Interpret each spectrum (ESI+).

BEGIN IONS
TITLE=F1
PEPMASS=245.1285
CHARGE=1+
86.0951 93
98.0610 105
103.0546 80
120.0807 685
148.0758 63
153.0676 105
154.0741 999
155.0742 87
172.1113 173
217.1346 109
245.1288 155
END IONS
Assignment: Ion formula C14H17N2O2+; adduct and structure open. Observed at 2.7 min.
Peaks: 245.1288 = C14H17N2O2+ (precursor); 217.1346 = C13H17N2O+ (CO lost); 154.0741 = C7H10N2O2+•; 148.0758 = C9H10NO+ (C5H7NO lost); 120.0807 = C8H10N+ (C6H7NO2 lost); 103.0546 = C8H7+ (C6H10N2O2 lost); 98.0610 = C5H8NO+ (C9H9NO lost)

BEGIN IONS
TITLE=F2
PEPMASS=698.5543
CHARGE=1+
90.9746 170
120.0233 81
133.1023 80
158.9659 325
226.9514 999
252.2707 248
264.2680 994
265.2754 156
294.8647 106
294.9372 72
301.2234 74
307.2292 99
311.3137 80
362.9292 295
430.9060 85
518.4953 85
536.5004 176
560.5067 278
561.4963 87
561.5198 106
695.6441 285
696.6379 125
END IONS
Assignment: Lipid: HexCer 18:1;O2/16:1 (C40H75NO8, [M+H]+). Observed at 7.0 min.
Peaks: 560.5067 = C36H66NO3+ (C4H10O5 lost); 518.4953 = C34H64NO2+ (C6H12O6 lost); 307.2292 = C19H31O3+; 264.2680 = C18H34N+; 133.1023 = C10H13+

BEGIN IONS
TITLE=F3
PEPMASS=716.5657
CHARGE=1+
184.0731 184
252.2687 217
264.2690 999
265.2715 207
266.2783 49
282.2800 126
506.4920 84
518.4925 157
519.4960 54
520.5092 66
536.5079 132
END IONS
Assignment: Ion C40H78NO9+, likely [M+H]+ of C40H77NO9; structure open. Likely class: Sphingolipids. Observed at 6.9 min.
Peaks: 536.5079 = C34H66NO3+ (C6H12O6 lost); 520.5092 = C34H66NO2+ (C6H12O7 lost); 518.4925 = C34H64NO2+ (C6H14O7 lost); 506.4920 = C33H64NO2+; 282.2800 = C18H36NO+; 264.2690 = C18H34N+; 252.2687 = C17H34N+; 184.0731 = C9H12O4+•

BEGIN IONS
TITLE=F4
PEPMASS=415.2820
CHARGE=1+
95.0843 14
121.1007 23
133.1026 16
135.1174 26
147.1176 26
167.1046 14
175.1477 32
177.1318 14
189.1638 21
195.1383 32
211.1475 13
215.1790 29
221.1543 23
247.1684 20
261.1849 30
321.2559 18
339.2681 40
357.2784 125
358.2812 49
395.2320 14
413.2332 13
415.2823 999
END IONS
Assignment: ChenoDeoxyCholic acid, CC(CCC(=O)O)C1CCC2C3C(O)CC4CC(O)CCC4(C)C3CCC12C or a close isomer (C24H40O4, [M+Na]+). Observed at 6.0 min.
Peaks: 415.2823 = C24H40NaO4+ (precursor); 261.1849 = C17H25O2+ (C7H15NaO2 lost); 221.1543 = C14H21O2+ (C10H19NaO2 lost); 215.1790 = C16H23+; 211.1475 = C16H19+; 195.1383 = C12H19O2+; 189.1638 = C14H21+; 175.1477 = C13H19+; 167.1046 = C8H16NaO2+; 147.1176 = C11H15+; 135.1174 = C10H15+; 121.1007 = C9H13+
Candidates for C24H40O4 [M+Na]+, with the chance of each: 0.30 Deoxycholic acid, CC(CCC(=O)O)C1CCC2C3CCC4CC(O)CCC4(C)C3CC(O)C12C; 0.06 ChenoDeoxyCholic acid, CC(CCC(=O)O)C1CCC2C3C(O)CC4CC(O)CCC4(C)C3CCC12C; 0.05 CC(CCC(=O)O)C1CCC2C3CCC4CC(O)CCC4(C)C3C(O)CC12C; 0.03 Hyodeoxycholic acid, CC(CCC(=O)O)C1CCC2C3CC(O)C4CC(O)CCC4(C)C3CCC12C; 0.56 something else

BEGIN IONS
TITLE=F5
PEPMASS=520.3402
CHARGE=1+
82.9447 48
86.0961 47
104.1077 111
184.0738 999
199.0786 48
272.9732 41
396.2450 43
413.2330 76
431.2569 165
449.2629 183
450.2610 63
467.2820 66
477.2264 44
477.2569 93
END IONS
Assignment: Level 3: LPC 18:2 | C26H50NO7P | [M+H]+. Double-bond position and branching are not determined. Observed at 6.0 min.
Peaks: 450.2610 = C21H41NO7P+ (C5H10 lost); 431.2569 = C22H40O6P+ (C4H11NO lost); 184.0738 = C5H15NO4P+; 104.1077 = C5H14NO+; 86.0961 = C5H12N+

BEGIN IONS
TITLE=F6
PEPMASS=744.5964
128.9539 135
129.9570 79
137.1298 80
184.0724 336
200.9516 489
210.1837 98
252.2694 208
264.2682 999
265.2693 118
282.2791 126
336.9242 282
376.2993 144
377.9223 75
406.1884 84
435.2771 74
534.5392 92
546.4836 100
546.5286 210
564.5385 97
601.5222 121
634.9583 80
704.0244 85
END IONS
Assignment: Not annotated. Observed at 6.7 min.

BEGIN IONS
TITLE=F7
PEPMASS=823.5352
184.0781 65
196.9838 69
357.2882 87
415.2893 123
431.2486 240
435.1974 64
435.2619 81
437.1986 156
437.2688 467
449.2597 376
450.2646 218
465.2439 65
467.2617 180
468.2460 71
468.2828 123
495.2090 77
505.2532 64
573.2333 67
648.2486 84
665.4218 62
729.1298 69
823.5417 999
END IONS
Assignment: Not annotated. Observed at 6.0 min.

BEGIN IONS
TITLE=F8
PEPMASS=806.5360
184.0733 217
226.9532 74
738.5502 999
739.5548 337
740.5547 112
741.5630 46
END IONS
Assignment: No confident match or formula. Observed at 7.0 min.

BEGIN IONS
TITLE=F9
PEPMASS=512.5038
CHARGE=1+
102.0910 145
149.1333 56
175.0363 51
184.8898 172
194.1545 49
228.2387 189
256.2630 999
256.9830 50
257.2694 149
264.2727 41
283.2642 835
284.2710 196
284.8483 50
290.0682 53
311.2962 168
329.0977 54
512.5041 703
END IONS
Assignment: Ion formula C32H66NO3+; adduct and structure open. Observed at 6.8 min.
Peaks: 512.5041 = C32H66NO3+ (precursor); 311.2962 = C20H39O2+; 283.2642 = C18H35O2+; 256.2630 = C16H34NO+; 194.1545 = C12H20NO+; 149.1333 = C11H17+; 102.0910 = C5H12NO+

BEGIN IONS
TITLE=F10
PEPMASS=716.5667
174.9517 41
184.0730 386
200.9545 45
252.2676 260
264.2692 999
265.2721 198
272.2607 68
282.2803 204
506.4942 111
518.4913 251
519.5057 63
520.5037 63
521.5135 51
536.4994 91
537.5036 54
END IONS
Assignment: No annotation. Observed at 6.9 min.

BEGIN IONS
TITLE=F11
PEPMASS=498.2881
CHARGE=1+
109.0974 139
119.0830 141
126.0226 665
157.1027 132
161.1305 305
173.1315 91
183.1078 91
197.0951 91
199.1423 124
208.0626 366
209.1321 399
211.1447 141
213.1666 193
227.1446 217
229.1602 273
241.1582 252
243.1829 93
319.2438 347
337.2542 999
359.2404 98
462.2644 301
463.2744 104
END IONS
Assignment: Ion formula C26H44NO6S+; adduct and structure open. Likely class: Steroids and steroid derivatives. Observed at 4.0 min.
Peaks: 463.2744 = C26H41NO4S+•; 359.2404 = C23H35OS+ (C3H9NO5 lost); 337.2542 = C24H33O+ (C2H11NO5S lost); 319.2438 = C24H31+ (C2H13NO6S lost); 241.1582 = C17H21O+; 229.1602 = C16H21O+; 227.1446 = C16H19O+; 213.1666 = C13H25S+; 209.1321 = C16H17+; 126.0226 = C2H8NO3S+

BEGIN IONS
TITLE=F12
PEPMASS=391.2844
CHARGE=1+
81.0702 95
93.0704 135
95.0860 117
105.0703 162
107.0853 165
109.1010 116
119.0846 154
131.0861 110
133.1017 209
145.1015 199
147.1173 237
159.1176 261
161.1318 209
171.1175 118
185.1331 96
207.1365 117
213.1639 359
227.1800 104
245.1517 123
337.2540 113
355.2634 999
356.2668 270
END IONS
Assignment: Level 2: cholic acid | C24H40O5 | [M+H-H2O]+ | OC1CC2CC(O)CCC2(C)C2CC(O)C3(C)C(C(C)CCC(=O)O)CCC3C12 The isomer CC(CCC(=O)O)C1CCC2(O)C3C(O)CC4CC(O)CCC4(C)C3CCC12C fits about as well. Observed at 4.9 min.
Peaks: 355.2634 = C24H35O2+ (2 H2O lost); 337.2540 = C24H33O+ (3 H2O lost); 227.1800 = C17H23+ (C7H16O4 lost); 213.1639 = C16H21+ (C8H18O4 lost); 185.1331 = C14H17+; 171.1175 = C13H15+; 159.1176 = C12H15+; 147.1173 = C11H15+; 145.1015 = C11H13+; 133.1017 = C10H13+; 131.0861 = C10H11+; 107.0853 = C8H11+; 105.0703 = C8H9+

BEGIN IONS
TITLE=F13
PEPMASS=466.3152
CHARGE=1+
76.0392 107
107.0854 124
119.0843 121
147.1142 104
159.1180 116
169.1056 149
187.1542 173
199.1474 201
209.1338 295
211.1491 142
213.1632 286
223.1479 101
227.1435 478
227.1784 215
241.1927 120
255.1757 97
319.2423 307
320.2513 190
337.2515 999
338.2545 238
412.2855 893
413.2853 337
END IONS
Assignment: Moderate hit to glycocholic acid, OC1CC2C(C(O)CC3CC(O)CCC32C)C2CCC(C(C)CCC(=O)NCC(=O)O)C12C; C26H43NO6 as [M+H]+. The formula is firmer than the structure. Belongs to Lipids and lipid-like molecules / Steroids and steroid derivatives. Observed at 4.2 min.
Peaks: 412.2855 = C26H38NO3+ (3 H2O lost); 337.2515 = C24H33O+ (C2H11NO5 lost); 320.2513 = C24H32+•; 319.2423 = C24H31+ (C2H13NO6 lost); 227.1435 = C16H19O+; 223.1479 = C17H19+; 213.1632 = C16H21+; 211.1491 = C16H19+; 209.1338 = C16H17+; 199.1474 = C15H19+; 159.1180 = C12H15+; 107.0854 = C8H11+

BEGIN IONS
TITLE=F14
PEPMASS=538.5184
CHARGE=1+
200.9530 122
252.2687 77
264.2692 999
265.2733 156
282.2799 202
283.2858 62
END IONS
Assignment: [M+H]+ of Cer 18:1;O2/16:0, C34H67NO3 (rule-based lipid annotation). Observed at 6.8 min.
Peaks: 282.2799 = C18H36NO+; 264.2692 = C18H34N+; 252.2687 = C17H34N+

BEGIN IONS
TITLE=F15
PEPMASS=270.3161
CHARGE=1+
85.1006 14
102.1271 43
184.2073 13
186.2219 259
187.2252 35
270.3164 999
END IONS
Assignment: Ion formula C18H40N+; adduct and structure open. Likely class: Organonitrogen compounds. Observed at 5.4 min.
Peaks: 270.3164 = C18H40N+ (precursor); 186.2219 = C12H28N+ (C6H12 lost); 184.2073 = C12H26N+ (C6H14 lost); 102.1271 = C6H16N+ (C12H24 lost); 85.1006 = C6H13+ (C12H27N lost)

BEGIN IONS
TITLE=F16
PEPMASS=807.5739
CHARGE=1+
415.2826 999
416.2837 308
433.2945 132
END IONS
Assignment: Ion formula C48H80NaO8+; adduct and structure open. Observed at 5.9 min.
Peaks: 415.2826 = C24H40NaO4+

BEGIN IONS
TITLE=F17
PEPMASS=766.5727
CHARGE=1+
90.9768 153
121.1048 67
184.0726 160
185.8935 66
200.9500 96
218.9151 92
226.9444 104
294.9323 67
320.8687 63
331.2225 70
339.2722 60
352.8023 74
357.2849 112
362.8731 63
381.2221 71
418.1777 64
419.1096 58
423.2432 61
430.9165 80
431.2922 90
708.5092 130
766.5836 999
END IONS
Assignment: ether phosphatidylcholine; PC O-36:5; C44H80NO7P; [M+H]+. Observed at 6.7 min.
Peaks: 766.5836 = C44H81NO7P+ (precursor); 708.5092 = C41H73O7P+•; 431.2922 = C23H44O5P+; 381.2221 = C28H29O+; 184.0726 = C9H12O4+•

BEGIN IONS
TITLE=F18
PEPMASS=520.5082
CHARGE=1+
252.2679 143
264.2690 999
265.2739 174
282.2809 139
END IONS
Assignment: Ion formula C34H66NO2+; adduct and structure open. Observed at 6.8 min.
Peaks: 282.2809 = C18H36NO+; 264.2690 = C18H34N+; 252.2679 = C17H34N+

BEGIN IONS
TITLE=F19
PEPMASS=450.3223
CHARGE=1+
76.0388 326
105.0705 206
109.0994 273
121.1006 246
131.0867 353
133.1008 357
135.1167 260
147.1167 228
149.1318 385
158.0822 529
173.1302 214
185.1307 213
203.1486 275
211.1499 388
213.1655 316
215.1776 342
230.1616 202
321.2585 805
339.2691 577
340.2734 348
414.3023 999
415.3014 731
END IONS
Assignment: glycodeoxycholic acid, CC(CCC(=O)NCC(=O)O)C1CCC2C3CCC4CC(O)CCC4(C)C3CC(O)C12C or a close isomer (C26H43NO5, [M+H]+). Observed at 5.1 min.
Peaks: 414.3023 = C26H40NO3+ (2 H2O lost); 339.2691 = C24H35O+ (C2H9NO4 lost); 321.2585 = C24H33+ (C2H11NO5 lost); 213.1655 = C16H21+; 158.0822 = C7H12NO3+; 149.1318 = C11H17+; 147.1167 = C11H15+; 135.1167 = C10H15+; 133.1008 = C10H13+; 131.0867 = C10H11+; 121.1006 = C9H13+; 105.0705 = C8H9+; 76.0388 = C2H6NO2+
Candidates for C26H43NO5 [M+H]+, with the chance of each: 0.46 glycodeoxycholic acid, CC(CCC(=O)NCC(=O)O)C1CCC2C3CCC4CC(O)CCC4(C)C3CC(O)C12C; 0.11 Glycoursodeoxycholic acid, CC(CCC(=O)NCC(=O)O)C1CCC2C3C(O)CC4CC(O)CCC4(C)C3CCC12C; 0.05 Glycohyodeoxycholic acid, CC(CCC(=O)NCC(=O)O)C1CCC2C3CC(O)C4CC(O)CCC4(C)C3CCC12C; 0.38 something else

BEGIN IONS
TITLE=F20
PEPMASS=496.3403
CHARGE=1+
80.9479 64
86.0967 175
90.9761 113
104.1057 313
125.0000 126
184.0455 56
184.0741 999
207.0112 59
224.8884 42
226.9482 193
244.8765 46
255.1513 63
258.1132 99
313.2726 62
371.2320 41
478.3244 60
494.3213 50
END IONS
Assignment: Ion formula C24H51NO7P+; adduct and structure open. Likely class: Glycerophospholipids. Observed at 6.2 min.
Peaks: 313.2726 = C19H37O3+ (C5H14NO4P lost); 184.0741 = C5H15NO4P+; 125.0000 = C2H6O4P+; 86.0967 = C5H12N+

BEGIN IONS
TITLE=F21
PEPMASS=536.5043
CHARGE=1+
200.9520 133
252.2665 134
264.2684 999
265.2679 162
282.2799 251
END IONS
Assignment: Head-group and chain ions give ceramide: Cer 18:1;O2/16:1, C34H65NO3, [M+H]+. Observed at 7.0 min.
Peaks: 282.2799 = C18H36NO+; 264.2684 = C18H34N+

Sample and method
Source given for the study: multiple bacteria species
Mass spectrometer: maXis
Material: bacterial culture
Time: 72 h anaerobic incubation
Medium: fecal culture medium with bile salts
Method: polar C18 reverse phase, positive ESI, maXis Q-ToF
Extract: methanol
Strain: Porphyromonas sp. KLE1280
Data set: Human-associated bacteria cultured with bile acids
